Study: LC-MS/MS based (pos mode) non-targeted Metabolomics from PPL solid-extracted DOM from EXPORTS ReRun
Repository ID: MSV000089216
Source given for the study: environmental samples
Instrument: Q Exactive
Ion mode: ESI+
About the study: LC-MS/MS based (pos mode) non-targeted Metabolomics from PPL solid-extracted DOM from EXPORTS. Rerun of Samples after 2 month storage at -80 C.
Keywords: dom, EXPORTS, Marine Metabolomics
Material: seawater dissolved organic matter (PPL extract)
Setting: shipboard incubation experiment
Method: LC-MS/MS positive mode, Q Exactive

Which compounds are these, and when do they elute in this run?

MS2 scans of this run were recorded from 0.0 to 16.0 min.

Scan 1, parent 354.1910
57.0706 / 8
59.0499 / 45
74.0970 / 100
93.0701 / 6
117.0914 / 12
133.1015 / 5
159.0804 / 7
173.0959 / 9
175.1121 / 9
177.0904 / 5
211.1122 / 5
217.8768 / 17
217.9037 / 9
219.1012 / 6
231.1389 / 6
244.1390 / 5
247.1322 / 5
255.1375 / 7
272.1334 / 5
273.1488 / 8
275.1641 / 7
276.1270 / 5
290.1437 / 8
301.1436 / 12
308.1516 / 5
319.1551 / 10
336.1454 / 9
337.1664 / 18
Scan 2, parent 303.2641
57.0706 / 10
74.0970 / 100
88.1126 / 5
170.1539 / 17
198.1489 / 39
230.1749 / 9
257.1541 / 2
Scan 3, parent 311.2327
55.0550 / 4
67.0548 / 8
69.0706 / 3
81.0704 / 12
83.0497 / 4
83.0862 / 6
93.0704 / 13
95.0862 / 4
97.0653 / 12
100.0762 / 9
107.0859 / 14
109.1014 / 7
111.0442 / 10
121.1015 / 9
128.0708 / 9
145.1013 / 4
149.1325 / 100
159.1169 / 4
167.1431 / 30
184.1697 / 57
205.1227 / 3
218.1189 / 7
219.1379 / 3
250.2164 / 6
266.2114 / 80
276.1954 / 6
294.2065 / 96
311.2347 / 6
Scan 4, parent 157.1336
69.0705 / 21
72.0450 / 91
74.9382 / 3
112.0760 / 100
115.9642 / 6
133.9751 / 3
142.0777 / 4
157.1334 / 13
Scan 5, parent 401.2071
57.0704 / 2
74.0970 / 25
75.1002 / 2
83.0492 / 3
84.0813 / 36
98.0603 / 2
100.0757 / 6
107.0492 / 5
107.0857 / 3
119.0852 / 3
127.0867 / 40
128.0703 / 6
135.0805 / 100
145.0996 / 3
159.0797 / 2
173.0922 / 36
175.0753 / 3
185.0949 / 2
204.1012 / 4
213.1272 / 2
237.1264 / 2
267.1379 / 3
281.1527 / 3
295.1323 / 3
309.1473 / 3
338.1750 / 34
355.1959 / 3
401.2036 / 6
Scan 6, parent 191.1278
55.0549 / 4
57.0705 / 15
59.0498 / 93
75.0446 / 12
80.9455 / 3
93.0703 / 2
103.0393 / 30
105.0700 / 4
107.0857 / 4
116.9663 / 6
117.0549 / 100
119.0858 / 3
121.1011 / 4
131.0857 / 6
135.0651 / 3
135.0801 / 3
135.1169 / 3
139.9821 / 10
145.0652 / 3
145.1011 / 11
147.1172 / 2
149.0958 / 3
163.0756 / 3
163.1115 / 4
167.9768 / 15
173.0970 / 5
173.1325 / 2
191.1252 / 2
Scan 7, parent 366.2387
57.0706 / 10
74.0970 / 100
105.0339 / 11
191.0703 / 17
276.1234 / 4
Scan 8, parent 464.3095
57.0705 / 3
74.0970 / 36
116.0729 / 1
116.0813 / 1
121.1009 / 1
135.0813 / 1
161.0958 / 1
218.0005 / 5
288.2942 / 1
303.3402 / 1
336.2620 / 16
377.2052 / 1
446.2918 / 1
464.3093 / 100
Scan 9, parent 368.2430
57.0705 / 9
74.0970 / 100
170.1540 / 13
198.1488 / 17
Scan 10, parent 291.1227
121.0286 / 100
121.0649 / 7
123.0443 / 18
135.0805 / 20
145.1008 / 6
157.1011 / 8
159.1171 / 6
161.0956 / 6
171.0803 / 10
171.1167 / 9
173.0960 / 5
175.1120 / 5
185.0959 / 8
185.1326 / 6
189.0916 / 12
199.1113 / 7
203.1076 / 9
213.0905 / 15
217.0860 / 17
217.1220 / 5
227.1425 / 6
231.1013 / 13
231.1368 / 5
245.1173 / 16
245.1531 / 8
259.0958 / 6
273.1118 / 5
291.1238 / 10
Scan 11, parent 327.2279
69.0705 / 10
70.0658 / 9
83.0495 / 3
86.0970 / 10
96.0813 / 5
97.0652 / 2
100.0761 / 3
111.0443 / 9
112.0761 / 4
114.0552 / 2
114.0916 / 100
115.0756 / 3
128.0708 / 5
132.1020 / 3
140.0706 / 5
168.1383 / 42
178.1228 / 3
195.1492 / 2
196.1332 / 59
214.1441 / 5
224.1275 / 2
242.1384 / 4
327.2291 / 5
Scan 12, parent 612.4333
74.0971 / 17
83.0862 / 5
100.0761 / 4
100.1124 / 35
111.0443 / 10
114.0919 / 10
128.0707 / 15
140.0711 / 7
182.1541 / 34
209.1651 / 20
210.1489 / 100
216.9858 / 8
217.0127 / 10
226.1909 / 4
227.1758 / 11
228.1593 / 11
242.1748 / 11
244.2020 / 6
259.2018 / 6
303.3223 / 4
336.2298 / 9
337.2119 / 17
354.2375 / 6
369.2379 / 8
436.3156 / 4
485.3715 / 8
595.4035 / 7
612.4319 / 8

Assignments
1 (354.1910): The ion is C18H28NO6+. (p = 0.97). Retention time: 4.6 min.
Assigned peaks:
  57.0706 C4H9+
  59.0499 C3H7O+
  93.0701 C7H9+
  117.0914 C6H13O2+
  133.1015 C10H13+
  159.0804 C11H11O+ (C7H17NO5 lost)
  173.0959 C12H13O+ (C6H15NO5 lost)
  175.1121 C12H15O+ (C6H13NO5 lost)
  211.1122 C15H15O+ (C3H13NO5 lost)
  219.1012 C13H15O3+ (C5H13NO3 lost)
  231.1389 C15H19O2+ (C3H9NO4 lost)
  273.1488 C17H21O3+ (CH7NO3 lost)
  275.1641 C17H23O3+ (CH5NO3 lost)
  301.1436 C18H21O4+ (2 H2O + NH3 lost)
  319.1551 C18H23O5+ (H2O + NH3 lost)
  337.1664 C18H25O6+ (NH3 lost)
2 (303.2641): The ion is C16H35N2O3+. Another ion of the same compound would help confirm this. Retention time: 6.4 min.
Assigned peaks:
  57.0706 C4H9+
  74.0970 C4H12N+
  88.1126 C5H14N+
  170.1539 C10H20NO+ (C6H15NO2 lost)
  230.1749 C12H24NO3+ (C4H11N lost)
3 (311.2327): Tentative composition C17H31N2O3+. (p = 0.82). Retention time: 5.5 min.
Assigned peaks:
  67.0548 C5H7+
  81.0704 C6H9+
  83.0862 C6H11+
  93.0704 C7H9+
  95.0862 C7H11+
  97.0653 C6H9O+
  100.0762 C5H10NO+
  107.0859 C8H11+
  109.1014 C8H13+
  111.0442 C6H7O2+
  121.1015 C9H13+ (C8H18N2O3 lost)
  128.0708 C6H10NO2+ (C11H21NO lost)
  149.1325 C11H17+ (C6H14N2O3 lost)
  167.1431 C11H19O+ (C6H12N2O2 lost)
  184.1697 C11H22NO+ (C6H9NO2 lost)
  250.2164 C16H28NO+ (CH3NO2 lost)
  266.2114 C16H28NO2+ (CH3NO lost)
  294.2065 C17H28NO3+ (NH3 lost)
  311.2347 C17H31N2O3+ (precursor)
4 (157.1336): Likely formula C8H16N2O ([M+H]+, ion C8H17N2O+). Retention time: 4.6 min.
Assigned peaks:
  69.0705 C5H9+ (C3H8N2O lost)
  72.0450 C3H6NO+ (C5H11N lost)
  112.0760 C6H10NO+ (C2H7N lost)
  157.1334 C8H17N2O+ (precursor)
Candidates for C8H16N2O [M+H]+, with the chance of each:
  N,N-dimethylpiperidine-1-carboxamide, CN(C)C(=O)N1CCCCC1, p=0.43
  other, p=0.57
5 (401.2071): Likely formula C22H28N2O5 ([M+H]+, ion C22H29N2O5+). Retention time: 5.6 min.
Assigned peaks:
  74.0970 C4H12N+
  84.0813 C5H10N+
  100.0757 C5H10NO+
  107.0492 C7H7O+
  127.0867 C6H11N2O+
  128.0703 C6H10NO2+
  135.0805 C9H11O+
  173.0922 C7H13N2O3+
  338.1750 C21H24NO3+ (CH5NO2 lost)
  401.2036 C22H29N2O5+ (precursor)
Candidates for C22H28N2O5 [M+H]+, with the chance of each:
  CC(C)(c1ccc(O)cc1)c1ccc(OC(=O)NCCCCC(N)C(=O)O)cc1 (in silico), p=0.21
  other, p=0.79
6 (191.1278): Likely formula C9H18O4 ([M+H]+, ion C9H19O4+). (p = 0.91). Retention time: 6.0 min.
Assigned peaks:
  55.0549 C4H7+ (C5H12O4 lost)
  57.0705 C4H9+ (C5H10O4 lost)
  59.0498 C3H7O+ (C6H12O3 lost)
  75.0446 C3H7O2+ (C6H12O2 lost)
  103.0393 C4H7O3+ (C5H12O lost)
  117.0549 C5H9O3+ (C4H10O lost)
7 (366.2387): Tentative composition C19H32N3O4+. Another ion of the same compound would help confirm this. Retention time: 5.6 min.
Assigned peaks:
  57.0706 C4H9+
  74.0970 C4H12N+
  105.0339 C7H5O+
  191.0703 C11H11O3+ (C8H21N3O lost)
8 (464.3095): Likely formula C23H43N3O5 ([M+Na]+, ion C23H43N3NaO5+). Another ion of the same compound would help confirm this. (p = 0.90). Retention time: 5.8 min.
Assigned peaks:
  57.0705 C4H9+
  74.0970 C4H12N+
  336.2620 C17H35N3NaO2+ (C6H8O3 lost)
  377.2052 C18H30N2NaO5+ (C5H13N lost)
  464.3093 C23H43N3NaO5+ (precursor)
9 (368.2430): Tentative composition C20H34NO5+. (p = 0.62). Retention time: 6.2 min.
Assigned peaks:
  57.0705 C4H9+
  74.0970 C4H12N+
  170.1540 C10H20NO+ (C10H14O4 lost)
  198.1488 C11H20NO2+ (C9H14O3 lost)
10 (291.1227): Likely formula C16H18O5 ([M+H]+, ion C16H19O5+). Retention time: 6.2 min.
Assigned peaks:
  121.0286 C7H5O2+ (C9H14O3 lost)
  121.0649 C8H9O+ (C8H10O4 lost)
  123.0443 C7H7O2+ (C9H12O3 lost)
  135.0805 C9H11O+ (C7H8O4 lost)
  145.1008 C11H13+ (C5H6O5 lost)
  157.1011 C12H13+ (C4H6O5 lost)
  159.1171 C12H15+ (C4H4O5 lost)
  161.0956 C11H13O+ (C5H6O4 lost)
  171.0803 C12H11O+ (C4H8O4 lost)
  171.1167 C13H15+ (C3H4O5 lost)
  173.0960 C12H13O+ (C4H6O4 lost)
  175.1120 C12H15O+ (C4H4O4 lost)
  185.0959 C13H13O+ (C3H6O4 lost)
  185.1326 C14H17+ (C2H2O5 lost)
  189.0916 C12H13O2+ (C4H6O3 lost)
  199.1113 C14H15O+ (C2H4O4 lost)
  203.1076 C13H15O2+ (C3H4O3 lost)
  217.0860 C13H13O3+ (C3H6O2 lost)
  217.1220 C14H17O2+ (C2H2O3 lost)
  231.1013 C14H15O3+ (C2H4O2 lost)
  245.1173 C15H17O3+ (CH2O2 lost)
  291.1238 C16H19O5+ (precursor)
11 (327.2279): The ion is C17H31N2O4+. (p = 0.96). Retention time: 4.9 min.
Assigned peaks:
  69.0705 C5H9+
  70.0658 C4H8N+
  86.0970 C5H12N+
  96.0813 C6H10N+
  111.0443 C6H7O2+
  114.0916 C6H12NO+
  128.0708 C6H10NO2+ (C11H21NO2 lost)
  140.0706 C7H10NO2+ (C10H21NO2 lost)
  168.1383 C10H18NO+ (C7H13NO3 lost)
  196.1332 C11H18NO2+ (C6H13NO2 lost)
  214.1441 C11H20NO3+ (C6H11NO lost)
  242.1384 C12H20NO4+ (C5H11N lost)
  327.2291 C17H31N2O4+ (precursor)
12 (612.4333): Likely formula C31H57N5O7 ([M+H]+, ion C31H58N5O7+). Class: Fatty Acyls. Retention time: 5.0 min.
Assigned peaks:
  74.0971 C4H12N+
  83.0862 C6H11+
  100.1124 C6H14N+
  111.0443 C6H7O2+
  114.0919 C6H12NO+
  128.0707 C6H10NO2+
  140.0711 C7H10NO2+
  182.1541 C11H20NO+
  209.1651 C12H21N2O+
  210.1489 C12H20NO2+
  227.1758 C12H23N2O2+
  228.1593 C12H22NO3+
  244.2020 C12H26N3O2+
  259.2018 C13H27N2O3+
  336.2298 C18H30N3O3+
  337.2119 C16H27N5O3+•
  485.3715 C25H49N4O5+ (C6H9NO2 lost)
  612.4319 C31H58N5O7+ (precursor)
